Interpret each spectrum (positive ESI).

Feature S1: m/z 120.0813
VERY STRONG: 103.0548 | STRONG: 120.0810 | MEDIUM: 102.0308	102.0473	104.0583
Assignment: Composition C8H10N+; not identified further. Elutes at 1.8 min. Collision energy 15.
Peak assignments: m/z 103.0548 C8H7+ | m/z 120.0810 C8H10N+ precursor

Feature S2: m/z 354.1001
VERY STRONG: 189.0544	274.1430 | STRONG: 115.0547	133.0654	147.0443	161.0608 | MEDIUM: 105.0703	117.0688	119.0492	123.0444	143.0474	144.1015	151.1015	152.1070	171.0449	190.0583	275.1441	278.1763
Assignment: Ion C16H20NO6S+, likely [M+H]+ of C16H19NO6S; structure open. Elutes at 6.4 min. Collision energy 15.
Possible structures for C16H19NO6S [M+H]+ (probability): 8% O=C(C=CC=Cc1ccc(O)c(OS(=O)(=O)O)c1)N1CCCCC1 (in silico) | 7% O=C(C=CC=Cc1ccc(OS(=O)(=O)O)c(O)c1)N1CCCCC1 (in silico) | 85% something else
Peak assignments: m/z 105.0703 C8H9+ | m/z 115.0547 C9H7+ | m/z 117.0688 C9H9+ | m/z 119.0492 C8H7O+ | m/z 123.0444 C7H7O2+ | m/z 133.0654 C9H9O+ | m/z 144.1015 C7H14NO2+ | m/z 147.0443 C9H7O2+ | m/z 152.1070 C9H14NO+ | m/z 161.0608 C10H9O2+ | m/z 171.0449 C11H7O2+ | m/z 189.0544 C11H9O3+ | m/z 274.1430 C16H20NO3+

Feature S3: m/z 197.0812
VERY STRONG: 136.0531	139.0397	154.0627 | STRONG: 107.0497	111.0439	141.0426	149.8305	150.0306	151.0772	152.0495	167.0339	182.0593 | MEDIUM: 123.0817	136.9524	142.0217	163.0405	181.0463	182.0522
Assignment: Composition C10H13O4+; not identified further. Elutes at 4.2 min. Collision energy 15.
Possible structures for C10H12O4 [M+H]+ (probability): 13% 4,5-dimethoxy-3,6-dimethylcyclohexa-3,5-diene-1,2-dione, COC1=C(C)C(=O)C(=O)C(C)=C1OC | 13% p-Benzoquinone, 2,5-dimethoxy-3,6-dimethyl-, COC1=C(C)C(=O)C(OC)=C(C)C1=O | 4% Aurantiogliocladin, COC1=C(OC)C(=O)C(C)=C(C)C1=O | 70% something else
Peak assignments: m/z 107.0497 C7H7O+ | m/z 111.0439 C6H7O2+ | m/z 123.0817 C8H11O+ | m/z 139.0397 C7H7O3+ | m/z 163.0405 C9H7O3+ | m/z 167.0339 C8H7O4+

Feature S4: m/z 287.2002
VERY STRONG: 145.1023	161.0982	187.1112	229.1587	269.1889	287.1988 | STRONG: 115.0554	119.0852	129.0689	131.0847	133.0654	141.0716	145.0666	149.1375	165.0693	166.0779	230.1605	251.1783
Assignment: Composition C19H27O2+; not identified further. Elutes at 6.6 min. Collision energy 15.
Peak assignments: m/z 115.0554 C9H7+ | m/z 119.0852 C9H11+ | m/z 129.0689 C10H9+ | m/z 131.0847 C10H11+ | m/z 133.0654 C9H9O+ | m/z 145.1023 C11H13+ | m/z 187.1112 C13H15O+ | m/z 229.1587 C16H21O+ | m/z 251.1783 C19H23+ | m/z 269.1889 C19H25O+ | m/z 287.1988 C19H27O2+ precursor

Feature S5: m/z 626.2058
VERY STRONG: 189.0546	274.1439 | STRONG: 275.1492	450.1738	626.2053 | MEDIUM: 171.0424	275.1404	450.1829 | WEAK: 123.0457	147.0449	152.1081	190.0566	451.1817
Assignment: Ion C28H36NO15+, likely [M+H]+ of C28H35NO15; structure open. Elutes at 3.2 min. Collision energy 15.
Peak assignments: m/z 147.0449 C9H7O2+ | m/z 152.1081 C9H14NO+ | m/z 189.0546 C11H9O3+ | m/z 274.1439 C16H20NO3+ | m/z 451.1817 C19H31O12+ | m/z 626.2053 C28H36NO15+ precursor

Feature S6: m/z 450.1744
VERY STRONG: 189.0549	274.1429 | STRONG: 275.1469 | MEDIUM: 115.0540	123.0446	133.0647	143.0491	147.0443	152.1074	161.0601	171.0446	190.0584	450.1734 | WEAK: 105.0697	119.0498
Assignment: Ion C22H28NO9+, likely [M+H]+ of C22H27NO9; structure open. Likely class: Organooxygen compounds. Elutes at 5.2 min. Collision energy 15.
Possible structures for C22H27NO9 [M+H]+ (probability): 17% O=C(O)C1OC(Oc2cc(C=CC=CC(=O)N3CCCCC3)ccc2O)C(O)C(O)C1O | 6% O=C(O)C1OC(Oc2ccc(C=CC=CC(=O)N3CCCCC3)cc2O)C(O)C(O)C1O (in silico) | 77% something else
Peak assignments: m/z 105.0697 C8H9+ | m/z 115.0540 C9H7+ | m/z 119.0498 C8H7O+ | m/z 123.0446 C7H7O2+ | m/z 133.0647 C9H9O+ | m/z 143.0491 C10H7O+ | m/z 147.0443 C9H7O2+ | m/z 152.1074 C9H14NO+ | m/z 161.0601 C10H9O2+ | m/z 171.0446 C11H7O2+ | m/z 189.0549 C11H9O3+ | m/z 274.1429 C16H20NO3+ | m/z 450.1734 C22H28NO9+ precursor

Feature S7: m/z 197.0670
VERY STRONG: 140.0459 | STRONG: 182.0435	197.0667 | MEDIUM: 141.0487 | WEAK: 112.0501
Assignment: Putatively 1,7-dimethyluric acid (C7H8N4O3, [M+H]+): [nH]1c(=O)n(C)c2c(=O)n(C)c(=O)[nH]c12. Class: Imidazopyrimidines. Elutes at 1.9 min. Collision energy 15.
Peak assignments: m/z 140.0459 C5H6N3O2+ | m/z 197.0667 C7H9N4O3+ precursor

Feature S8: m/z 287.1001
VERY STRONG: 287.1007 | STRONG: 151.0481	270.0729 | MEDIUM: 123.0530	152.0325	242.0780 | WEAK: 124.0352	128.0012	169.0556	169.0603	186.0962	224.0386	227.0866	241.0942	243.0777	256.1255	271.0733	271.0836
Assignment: C13H16N2O4, seen as [M+Na]+; assigned to Phenylacetylglutamine, NC(=O)CCC(NC(=O)Cc1ccccc1)C(=O)O. Likely class: Carboxylic acids and derivatives. Elutes at 2.3 min. Collision energy 15.
Possible structures for C13H16N2O4 [M+Na]+ (probability): 91% Phenylacetylglutamine, NC(=O)CCC(NC(=O)Cc1ccccc1)C(=O)O | 9% something else
Peak assignments: m/z 123.0530 C4H8N2NaO+ | m/z 151.0481 C5H8N2NaO2+ | m/z 152.0325 C5H7NNaO3+ | m/z 169.0603 C7H9N2O3+ | m/z 241.0942 C12H14N2NaO2+ | m/z 242.0780 C12H13NNaO3+ | m/z 270.0729 C13H13NNaO4+ | m/z 287.1007 C13H16N2NaO4+ precursor

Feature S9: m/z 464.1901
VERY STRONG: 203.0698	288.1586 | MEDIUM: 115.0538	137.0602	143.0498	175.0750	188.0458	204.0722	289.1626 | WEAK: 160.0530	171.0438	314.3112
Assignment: Ion C23H30NO9+, likely [M+H]+ of C23H29NO9; structure open. Likely class: Organooxygen compounds. Elutes at 6.2 min. Collision energy 15.
Possible structures for C23H29NO9 [M+H]+ (probability): 21% COc1cc(C=CC=CC(=O)N2CCCCC2)ccc1OC1OC(C(=O)O)C(O)C(O)C1O (in silico) | 3% COc1ccc(C=CC=CC(=O)N2CCCCC2)cc1OC1OC(C(=O)O)C(O)C(O)C1O (in silico) | 76% something else
Peak assignments: m/z 115.0538 C9H7+ | m/z 137.0602 C8H9O2+ | m/z 143.0498 C10H7O+ | m/z 171.0438 C11H7O2+ | m/z 175.0750 C11H11O2+ | m/z 203.0698 C12H11O3+ | m/z 288.1586 C17H22NO3+

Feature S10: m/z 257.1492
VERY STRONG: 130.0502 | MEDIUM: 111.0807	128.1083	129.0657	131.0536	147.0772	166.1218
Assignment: Ion C12H21N2O4+, likely [M+H]+ of C12H20N2O4; structure open. Likely class: Carboxylic acids and derivatives. Elutes at 3.0 min. Collision energy 15.
Possible structures for C12H20N2O4 [M+H]+ (probability): 8% C=CCCCCC(=O)NC(CCC(N)=O)C(=O)O (in silico) | 3% N(2)-[(2E)-3-methylhex-2-enoyl]-glutamine, CCCC(C)=CC(=O)NC(CCC(N)=O)C(=O)O | 89% something else
Peak assignments: m/z 111.0807 C7H11O+ | m/z 128.1083 C7H14NO+ | m/z 129.0657 C5H9N2O2+ | m/z 130.0502 C5H8NO3+ | m/z 147.0772 C5H11N2O3+ | m/z 166.1218 C10H16NO+

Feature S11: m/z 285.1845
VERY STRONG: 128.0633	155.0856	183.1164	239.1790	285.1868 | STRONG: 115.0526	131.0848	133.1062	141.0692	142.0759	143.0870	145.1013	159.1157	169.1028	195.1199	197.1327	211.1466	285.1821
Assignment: Composition C19H25O2+; not identified further. Elutes at 4.8 min. Collision energy 15.
Peak assignments: m/z 131.0848 C10H11+ | m/z 141.0692 C11H9+ | m/z 143.0870 C11H11+ | m/z 145.1013 C11H13+ | m/z 155.0856 C12H11+ | m/z 159.1157 C12H15+ | m/z 169.1028 C13H13+ | m/z 183.1164 C14H15+ | m/z 197.1327 C15H17+ | m/z 211.1466 C16H19+ | m/z 239.1790 C18H23+ | m/z 285.1821 C19H25O2+ precursor | m/z 285.1868 C19H25O2+ precursor

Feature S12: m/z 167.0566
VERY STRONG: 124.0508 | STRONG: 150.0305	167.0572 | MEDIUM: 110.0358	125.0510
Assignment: Ion C6H7N4O2+, likely [M+H]+ of C6H6N4O2; structure open. Likely class: Imidazopyrimidines. Elutes at 1.6 min. Collision energy 15.
Possible structures for C6H6N4O2 [M+H]+ (probability): 48% 7-methylxanthine, Cn1cnc2nc(O)nc(O)c21 | 7% 3-Methylxanthine, Cn1c(=O)[nH]c(=O)c2[nH]cnc21 | 4% 9-Methylxanthine, Cn1cnc2c(=O)[nH]c(=O)[nH]c21 | 41% something else
Peak assignments: m/z 110.0358 C4H4N3O+ | m/z 124.0508 C5H6N3O+ | m/z 150.0305 C6H4N3O2+ | m/z 167.0572 C6H7N4O2+ precursor

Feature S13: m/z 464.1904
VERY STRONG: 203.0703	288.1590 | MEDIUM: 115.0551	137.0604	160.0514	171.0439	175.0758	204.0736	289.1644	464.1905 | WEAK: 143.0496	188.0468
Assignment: Ion C23H30NO9+, likely [M+H]+ of C23H29NO9; structure open. Likely class: Organooxygen compounds. Elutes at 6.0 min. Collision energy 15.
Possible structures for C23H29NO9 [M+H]+ (probability): 21% COc1cc(C=CC=CC(=O)N2CCCCC2)ccc1OC1OC(C(=O)O)C(O)C(O)C1O (in silico) | 3% COc1ccc(C=CC=CC(=O)N2CCCCC2)cc1OC1OC(C(=O)O)C(O)C(O)C1O (in silico) | 76% something else
Peak assignments: m/z 115.0551 C9H7+ | m/z 137.0604 C8H9O2+ | m/z 143.0496 C10H7O+ | m/z 171.0439 C11H7O2+ | m/z 175.0758 C11H11O2+ | m/z 203.0703 C12H11O3+ | m/z 288.1590 C17H22NO3+ | m/z 464.1905 C23H30NO9+ precursor

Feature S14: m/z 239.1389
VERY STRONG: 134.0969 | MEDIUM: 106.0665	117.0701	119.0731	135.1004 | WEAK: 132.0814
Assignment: Ion C12H19N2O3+, likely [M+H]+ of C12H18N2O3; structure open. Likely class: Carboxylic acids and derivatives. Elutes at 4.3 min. Collision energy 15.
Possible structures for C12H18N2O3 [M+H]+ (probability): 21% CC(=O)NC(CCCCn1cccc1)C(=O)O (in silico) | 79% something else
Peak assignments: m/z 106.0665 C7H8N+ | m/z 117.0701 C9H9+ | m/z 132.0814 C9H10N+ | m/z 134.0969 C9H12N+

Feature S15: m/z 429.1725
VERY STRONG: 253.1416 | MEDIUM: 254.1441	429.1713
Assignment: Composition C18H30NaO10+; not identified further. Elutes at 4.5 min. Collision energy 15.
Peak assignments: m/z 253.1416 C12H22NaO4+ | m/z 429.1713 C18H30NaO10+ precursor

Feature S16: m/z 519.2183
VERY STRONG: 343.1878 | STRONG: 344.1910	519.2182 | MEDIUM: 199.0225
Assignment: Ion C25H36NaO10+, likely [M+Na]+ of C25H36O10; structure open. Elutes at 5.9 min. Collision energy 15.
Peak assignments: m/z 343.1878 C19H28NaO4+ | m/z 519.2182 C25H36NaO10+ precursor

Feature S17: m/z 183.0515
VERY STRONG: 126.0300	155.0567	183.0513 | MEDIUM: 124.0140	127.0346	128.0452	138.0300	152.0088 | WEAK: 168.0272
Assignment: Ion C6H7N4O3+, likely [M+H]+ of C6H6N4O3; structure open. Likely class: Imidazopyrimidines. Elutes at 1.7 min. Collision energy 15.
Possible structures for C6H6N4O3 [M+H]+ (probability): 36% 1-methyluric acid, Cn1c(=O)[nH]c2[nH]c(=O)[nH]c2c1=O | 28% 3-methyl-4,9-dihydropurine-2,6,8-trione, CN1C(=O)NC(=O)C2=NC(=O)NC21 | 17% CN1C(=O)NC(=N)C(=NC=O)C1=O | 8% 2-methoxy-7,9-dihydro-1H-purine-6,8-dione, COc1nc2[nH]c(=O)[nH]c2c(=O)[nH]1 | 11% something else
Peak assignments: m/z 124.0140 C4H2N3O2+ | m/z 126.0300 C4H4N3O2+ | m/z 128.0452 C4H6N3O2+ | m/z 138.0300 C5H4N3O2+ | m/z 155.0567 C5H7N4O2+ | m/z 183.0513 C6H7N4O3+ precursor

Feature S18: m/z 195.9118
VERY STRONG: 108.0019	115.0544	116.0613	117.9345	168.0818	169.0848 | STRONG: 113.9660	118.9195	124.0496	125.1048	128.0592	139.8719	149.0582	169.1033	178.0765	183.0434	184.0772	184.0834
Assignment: Unknown. Elutes at 4.2 min. Collision energy 15.

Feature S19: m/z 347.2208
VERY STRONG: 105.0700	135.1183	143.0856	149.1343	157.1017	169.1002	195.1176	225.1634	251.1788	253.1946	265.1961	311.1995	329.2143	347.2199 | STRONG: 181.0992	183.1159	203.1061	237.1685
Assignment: Composition C21H31O4+; not identified further. Elutes at 6.4 min. Collision energy 15.
Possible structures (probability): 30% Tetrahydrocortisone, CC12CCC(O)CC1CCC1C2C(=O)CC2(C)C1CCC2(O)C(=O)CO as [M+H-H2O]+ | 21% CC12CCCC=C1CCC1C2C(=O)CC2(C)C1CCC2(O)C(=O)CO as [M+H]+ | 8% CC12CCC(O)CC1=CCC1C2CCC2(C)C1CC1OC12C(=O)CO as [M+H]+ | 41% something else
Peak assignments: m/z 105.0700 C8H9+ | m/z 135.1183 C10H15+ | m/z 143.0856 C11H11+ | m/z 157.1017 C12H13+ | m/z 169.1002 C13H13+ | m/z 183.1159 C14H15+ | m/z 203.1061 C13H15O2+ | m/z 225.1634 C17H21+ | m/z 251.1788 C19H23+ | m/z 253.1946 C19H25+ | m/z 265.1961 C20H25+ | m/z 311.1995 C21H27O2+ | m/z 329.2143 C21H29O3+ | m/z 347.2199 C21H31O4+ precursor

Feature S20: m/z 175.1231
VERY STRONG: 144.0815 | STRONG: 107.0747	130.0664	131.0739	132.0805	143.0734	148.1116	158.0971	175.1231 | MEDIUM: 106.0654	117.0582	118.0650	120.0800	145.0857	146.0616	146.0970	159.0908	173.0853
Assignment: Ion C11H15N2+, likely [M+H]+ of C11H14N2; structure open. Elutes at 2.0 min. Collision energy 15.
Peak assignments: m/z 106.0654 C7H8N+ | m/z 118.0650 C8H8N+ | m/z 120.0800 C8H10N+ | m/z 130.0664 C9H8N+ | m/z 132.0805 C9H10N+ | m/z 144.0815 C10H10N+ | m/z 146.0970 C10H12N+ | m/z 148.1116 C10H14N+ | m/z 158.0971 C11H12N+ | m/z 159.0908 C10H11N2+ | m/z 175.1231 C11H15N2+ precursor

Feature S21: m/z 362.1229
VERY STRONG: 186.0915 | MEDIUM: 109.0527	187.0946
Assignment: Ion C18H20NO7+, likely [M+H]+ of C18H19NO7; structure open. Likely class: Organooxygen compounds. Elutes at 5.9 min. Collision energy 15.
Possible structures for C18H19NO7 [M+H]+ (probability): 19% O=C(O)C1OC(Oc2ccc(Nc3ccccc3)cc2)C(O)C(O)C1O (in silico) | 81% something else
Peak assignments: m/z 186.0915 C12H12NO+

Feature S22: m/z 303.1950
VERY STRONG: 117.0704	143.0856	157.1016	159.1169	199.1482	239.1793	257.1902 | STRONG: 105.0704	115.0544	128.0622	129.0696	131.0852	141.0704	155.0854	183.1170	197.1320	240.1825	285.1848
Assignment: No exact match. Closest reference: a known compound, CC=C(C)C1C(C)=CC2C(O)CCC(C)C2C1=CC=CCC(=O)O ([M+H]+ 331.2268), shifted by -28.0313 (-C2H4). Likely C19H26O3, observed as [M+H]+. Treat the relationship as a lead only. Elutes at 6.0 min. Collision energy 15.
Peak assignments: m/z 105.0704 C8H9+ | m/z 115.0544 C9H7+ | m/z 117.0704 C9H9+ | m/z 129.0696 C10H9+ | m/z 131.0852 C10H11+ | m/z 141.0704 C11H9+ | m/z 143.0856 C11H11+ | m/z 155.0854 C12H11+ | m/z 157.1016 C12H13+ | m/z 159.1169 C12H15+ | m/z 183.1170 C14H15+ | m/z 197.1320 C15H17+ | m/z 199.1482 C15H19+ | m/z 239.1793 C18H23+ | m/z 257.1902 C18H25O+ | m/z 285.1848 C19H25O2+

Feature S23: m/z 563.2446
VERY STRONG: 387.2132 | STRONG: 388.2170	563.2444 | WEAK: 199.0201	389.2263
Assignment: Ion C27H40NaO11+, likely [M+Na]+ of C27H40O11; structure open. Elutes at 6.4 min. Collision energy 15.
Possible structures for C27H40O11 [M+Na]+ (probability): 16% Tetrahydroaldosterone-3-glucuronide, CC12CCC(OC3OC(C(=O)O)C(O)C(O)C3O)CC1CCC1C2C2CC3(C(O)O2)C(C(=O)CO)CCC13 | 12% CC12CCC(O)CC1CCC1C2C(=O)CC2(C)C1CCC2(O)C(=O)COC1OC(C(=O)O)C(O)C(O)C1O | 72% something else
Peak assignments: m/z 199.0201 C6H8NaO6+ | m/z 387.2132 C21H32NaO5+ | m/z 563.2444 C27H40NaO11+ precursor

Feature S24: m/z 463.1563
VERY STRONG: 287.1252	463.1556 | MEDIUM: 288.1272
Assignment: Ion C21H28NaO10+, likely [M+Na]+ of C21H28O10; structure open. Elutes at 5.6 min. Collision energy 15.
Possible structures for C21H28O10 [M+Na]+ (probability): 44% gamma-CEHC glucuronide, Cc1c(OC2OC(C(=O)O)C(O)C(O)C2O)cc2c(c1C)OC(C)(CCC(=O)O)CC2 | 56% something else
Peak assignments: m/z 287.1252 C15H20NaO4+ | m/z 463.1556 C21H28NaO10+ precursor

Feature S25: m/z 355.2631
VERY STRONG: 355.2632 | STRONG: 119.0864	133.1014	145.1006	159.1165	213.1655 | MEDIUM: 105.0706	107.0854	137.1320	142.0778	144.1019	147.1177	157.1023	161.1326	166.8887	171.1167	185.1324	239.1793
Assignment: Composition C24H35O2+; not identified further. Elutes at 6.8 min. Collision energy 15.
Peak assignments: m/z 105.0706 C8H9+ | m/z 107.0854 C8H11+ | m/z 119.0864 C9H11+ | m/z 133.1014 C10H13+ | m/z 137.1320 C10H17+ | m/z 145.1006 C11H13+ | m/z 147.1177 C11H15+ | m/z 157.1023 C12H13+ | m/z 159.1165 C12H15+ | m/z 161.1326 C12H17+ | m/z 171.1167 C13H15+ | m/z 185.1324 C14H17+ | m/z 213.1655 C16H21+ | m/z 239.1793 C18H23+ | m/z 355.2632 C24H35O2+ precursor

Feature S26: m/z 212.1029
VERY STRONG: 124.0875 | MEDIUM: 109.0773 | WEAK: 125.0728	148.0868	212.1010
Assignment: Ion C9H14N3O3+, likely [M+H]+ of C9H13N3O3; structure open. Likely class: Carboxylic acids and derivatives. Elutes at 0.8 min. Collision energy 15.
Peak assignments: m/z 109.0773 C6H9N2+ | m/z 124.0875 C6H10N3+ | m/z 148.0868 C8H10N3+ | m/z 212.1010 C9H14N3O3+ precursor

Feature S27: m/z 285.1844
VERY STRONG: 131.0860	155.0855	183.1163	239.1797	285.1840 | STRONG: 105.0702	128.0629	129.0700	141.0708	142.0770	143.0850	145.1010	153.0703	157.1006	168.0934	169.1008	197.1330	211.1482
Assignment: Composition C19H25O2+; not identified further. Elutes at 2.9 min. Collision energy 15.
Peak assignments: m/z 105.0702 C8H9+ | m/z 129.0700 C10H9+ | m/z 131.0860 C10H11+ | m/z 141.0708 C11H9+ | m/z 143.0850 C11H11+ | m/z 145.1010 C11H13+ | m/z 153.0703 C12H9+ | m/z 155.0855 C12H11+ | m/z 157.1006 C12H13+ | m/z 169.1008 C13H13+ | m/z 183.1163 C14H15+ | m/z 197.1330 C15H17+ | m/z 211.1482 C16H19+ | m/z 239.1797 C18H23+ | m/z 285.1840 C19H25O2+ precursor

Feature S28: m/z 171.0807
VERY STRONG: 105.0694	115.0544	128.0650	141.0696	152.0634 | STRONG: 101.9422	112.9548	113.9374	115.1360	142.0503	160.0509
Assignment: Composition C12H11O+; not identified further. Elutes at 3.6 min. Collision energy 15.
Possible structures for C12H10O [M+H]+ (probability): 14% 2-phenylphenate tetrahydrate, Oc1ccccc1-c1ccccc1 | 5% biphenyl-3-ol, Oc1cccc(-c2ccccc2)c1 | 81% something else
Peak assignments: m/z 105.0694 C8H9+ | m/z 115.0544 C9H7+ | m/z 141.0696 C11H9+

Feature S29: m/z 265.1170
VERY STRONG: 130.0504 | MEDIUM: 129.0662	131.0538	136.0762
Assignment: C13H16N2O4, seen as [M+H]+; assigned to Phenylacetylglutamine, NC(=O)CCC(NC(=O)Cc1ccccc1)C(=O)O. Likely class: Carboxylic acids and derivatives. Elutes at 2.4 min. Collision energy 15.
Possible structures for C13H16N2O4 [M+H]+ (probability): 94% Phenylacetylglutamine, NC(=O)CCC(NC(=O)Cc1ccccc1)C(=O)O | 6% something else
Peak assignments: m/z 129.0662 C5H9N2O2+ | m/z 130.0504 C5H8NO3+ (*C(CCC(N)=O)C(=O)O) | m/z 136.0762 C8H10NO+ (*NC(=O)Cc1ccccc1)

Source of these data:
Instrument: Waters SYNAPT G2-S
